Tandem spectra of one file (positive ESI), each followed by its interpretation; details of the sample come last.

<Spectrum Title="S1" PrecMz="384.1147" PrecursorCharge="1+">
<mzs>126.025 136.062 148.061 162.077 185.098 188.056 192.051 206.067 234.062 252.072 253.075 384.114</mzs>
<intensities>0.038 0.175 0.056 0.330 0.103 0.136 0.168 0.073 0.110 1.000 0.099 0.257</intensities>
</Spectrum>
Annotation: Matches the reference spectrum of S-N6-succinyladenosine. Formula C14H17N5O8, ion [M+H]+, structure O=C(O)CC(Nc1ncnc2c1ncn2C1OC(CO)C(O)C1O)C(=O)O. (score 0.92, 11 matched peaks). Elutes at 61 s.

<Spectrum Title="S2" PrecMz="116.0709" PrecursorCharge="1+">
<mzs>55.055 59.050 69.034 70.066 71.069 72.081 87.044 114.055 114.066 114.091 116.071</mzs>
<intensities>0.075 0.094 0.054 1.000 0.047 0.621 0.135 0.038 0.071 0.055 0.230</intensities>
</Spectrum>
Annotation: Fragment formulas: 87.044 C4H7O2+, 72.081 C4H10N+, 70.066 C4H8N+, 59.050 C3H7O+. Ion formula C5H10NO2+; adduct and structure open. Possibly formed in the source. Confidence 1.00. Elutes at 64 s.

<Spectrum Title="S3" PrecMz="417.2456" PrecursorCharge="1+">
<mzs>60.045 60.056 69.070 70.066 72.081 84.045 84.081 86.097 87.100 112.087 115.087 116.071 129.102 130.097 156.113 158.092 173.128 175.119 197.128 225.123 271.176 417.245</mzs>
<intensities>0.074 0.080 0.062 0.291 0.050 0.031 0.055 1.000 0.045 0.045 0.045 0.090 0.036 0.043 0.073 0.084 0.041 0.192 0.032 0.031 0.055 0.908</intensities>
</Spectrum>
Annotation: Likely formula C17H32N6O6 ([M+H]+, ion C17H33N6O6+). Confidence 1.00. Elutes at 76 s.

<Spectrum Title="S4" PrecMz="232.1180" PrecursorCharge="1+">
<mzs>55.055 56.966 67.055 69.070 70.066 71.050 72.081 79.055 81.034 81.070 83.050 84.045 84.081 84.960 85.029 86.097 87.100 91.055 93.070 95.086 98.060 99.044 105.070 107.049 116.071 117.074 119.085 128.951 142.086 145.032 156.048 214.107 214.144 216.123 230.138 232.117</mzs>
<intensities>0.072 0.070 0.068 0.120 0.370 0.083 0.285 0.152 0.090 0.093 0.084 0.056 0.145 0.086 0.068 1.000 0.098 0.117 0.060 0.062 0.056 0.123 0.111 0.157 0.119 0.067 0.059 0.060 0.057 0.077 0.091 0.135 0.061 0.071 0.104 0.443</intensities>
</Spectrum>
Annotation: Ion formula probably C10H18NO5+. Another ion of the same compound would help confirm this. Confidence 0.85. Elutes at 80 s.

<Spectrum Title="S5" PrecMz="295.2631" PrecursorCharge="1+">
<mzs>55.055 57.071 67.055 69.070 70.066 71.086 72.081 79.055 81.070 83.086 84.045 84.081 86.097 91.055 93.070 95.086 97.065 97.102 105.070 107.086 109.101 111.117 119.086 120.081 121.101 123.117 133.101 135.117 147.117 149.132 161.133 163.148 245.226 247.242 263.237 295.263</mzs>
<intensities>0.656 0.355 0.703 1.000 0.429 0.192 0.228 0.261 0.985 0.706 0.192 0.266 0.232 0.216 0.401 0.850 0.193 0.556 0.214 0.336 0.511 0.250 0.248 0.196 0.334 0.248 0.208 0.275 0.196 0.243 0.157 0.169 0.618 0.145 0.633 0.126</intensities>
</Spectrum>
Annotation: Assigned ions: 95.086 C7H11+, 83.086 C6H11+, 81.070 C6H9+, 69.070 C5H9+, 67.055 C5H7+, 55.055 C4H7+. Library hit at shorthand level: FA 18:1;O methyl ester | C19H36O3 | [M+H-H2O]+. Only the carbons, unsaturation and extra oxygens of the chain are known. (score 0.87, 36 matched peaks). Elutes at 82 s.

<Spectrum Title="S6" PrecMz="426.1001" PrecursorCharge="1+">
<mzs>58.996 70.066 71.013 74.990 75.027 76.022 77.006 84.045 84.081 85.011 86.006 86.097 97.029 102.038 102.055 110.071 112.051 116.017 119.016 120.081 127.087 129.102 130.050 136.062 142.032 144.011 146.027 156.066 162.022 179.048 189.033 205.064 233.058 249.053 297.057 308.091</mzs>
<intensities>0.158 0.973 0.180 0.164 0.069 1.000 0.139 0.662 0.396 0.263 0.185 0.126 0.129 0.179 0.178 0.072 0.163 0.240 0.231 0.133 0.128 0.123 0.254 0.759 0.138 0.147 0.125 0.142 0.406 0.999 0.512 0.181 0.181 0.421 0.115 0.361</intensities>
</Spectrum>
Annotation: Fragment formulas: 308.091 C10H18N3O6S+, 162.022 C5H8NO3S+, 84.081 C5H10N+, 84.045 C4H6NO+, 76.022 C2H6NS+, 70.066 C4H8N+. Likely formula C14H23N3O8S2 ([M+H]+, ion C14H24N3O8S2+). Confidence 0.91. Elutes at 86 s.
Chance of each structure for C14H23N3O8S2 [M+H]+: CSC(CC(=O)O)SCC(NC(=O)CCC(N)C(=O)O)C(=O)NCC(=O)O (in silico) 0.22; not listed 0.78

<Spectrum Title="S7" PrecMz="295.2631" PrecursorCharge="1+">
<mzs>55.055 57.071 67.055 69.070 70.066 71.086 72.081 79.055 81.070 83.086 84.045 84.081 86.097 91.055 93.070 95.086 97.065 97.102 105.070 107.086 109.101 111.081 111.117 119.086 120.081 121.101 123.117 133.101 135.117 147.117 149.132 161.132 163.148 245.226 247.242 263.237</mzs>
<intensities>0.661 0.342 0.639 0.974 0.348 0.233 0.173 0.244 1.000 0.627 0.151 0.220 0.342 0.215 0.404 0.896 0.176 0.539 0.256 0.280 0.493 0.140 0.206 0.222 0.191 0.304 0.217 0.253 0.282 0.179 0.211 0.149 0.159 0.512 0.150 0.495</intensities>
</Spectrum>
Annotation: Main product ions: 95.086 C7H11+, 81.070 C6H9+, 69.070 C5H9+. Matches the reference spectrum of FA 18:1;O methyl ester: C19H36O3, ion [M+H-H2O]+. Elutes at 104 s.

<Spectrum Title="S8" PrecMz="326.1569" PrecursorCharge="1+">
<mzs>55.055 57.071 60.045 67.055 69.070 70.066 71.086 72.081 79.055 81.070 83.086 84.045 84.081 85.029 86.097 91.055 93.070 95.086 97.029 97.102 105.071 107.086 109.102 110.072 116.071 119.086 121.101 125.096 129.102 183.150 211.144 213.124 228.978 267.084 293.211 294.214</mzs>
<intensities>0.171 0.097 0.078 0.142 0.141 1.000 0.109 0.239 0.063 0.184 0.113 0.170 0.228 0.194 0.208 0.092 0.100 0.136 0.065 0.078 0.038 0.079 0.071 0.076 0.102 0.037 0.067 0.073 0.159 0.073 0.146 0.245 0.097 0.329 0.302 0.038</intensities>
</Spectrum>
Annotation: Ion formula C14H25NNaO6+; adduct and structure open. Another ion of the same compound would help confirm this. Confidence 0.96. Elutes at 104 s.

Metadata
Organism or sample type: Mus musculus
Instrument: Q Exactive Plus
Treatment: infected, benznidazole
Time: 17 days after infection
Method: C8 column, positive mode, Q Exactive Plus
Material: liver
Health: acute Chagas disease
Strain: C3H/HeJ
Study: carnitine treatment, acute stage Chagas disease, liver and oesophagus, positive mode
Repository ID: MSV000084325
